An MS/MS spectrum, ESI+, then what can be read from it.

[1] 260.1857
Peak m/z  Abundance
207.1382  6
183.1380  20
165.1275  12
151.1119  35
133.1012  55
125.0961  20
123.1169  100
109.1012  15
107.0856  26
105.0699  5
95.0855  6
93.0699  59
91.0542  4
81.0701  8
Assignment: The ion is C13H26NO4+. (p = 1.00). tR 452 s.
Peak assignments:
m/z 81.0701 C6H9+ (loss of C7H17NO4)
m/z 93.0699 C7H9+ (loss of C6H17NO4)
m/z 95.0855 C7H11+ (loss of C6H15NO4)
m/z 105.0699 C8H9+ (loss of C5H17NO4)
m/z 107.0856 C8H11+ (loss of C5H15NO4)
m/z 109.1012 C8H13+ (loss of C5H13NO4)
m/z 123.1169 C9H15+ (loss of C4H11NO4)
m/z 125.0961 C8H13O+ (loss of C5H13NO3)
m/z 133.1012 C10H13+ (loss of C3H13NO4)
m/z 151.1119 C10H15O+ (loss of C3H11NO3)
m/z 165.1275 C11H17O+ (loss of C2H9NO3)
m/z 183.1380 C11H19O2+ (loss of C2H7NO2)
m/z 207.1382 C13H19O2+ (loss of 2 H2O + NH3)

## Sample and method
Source given for the study: environmental samples
Instrument: Q Exactive
Preparation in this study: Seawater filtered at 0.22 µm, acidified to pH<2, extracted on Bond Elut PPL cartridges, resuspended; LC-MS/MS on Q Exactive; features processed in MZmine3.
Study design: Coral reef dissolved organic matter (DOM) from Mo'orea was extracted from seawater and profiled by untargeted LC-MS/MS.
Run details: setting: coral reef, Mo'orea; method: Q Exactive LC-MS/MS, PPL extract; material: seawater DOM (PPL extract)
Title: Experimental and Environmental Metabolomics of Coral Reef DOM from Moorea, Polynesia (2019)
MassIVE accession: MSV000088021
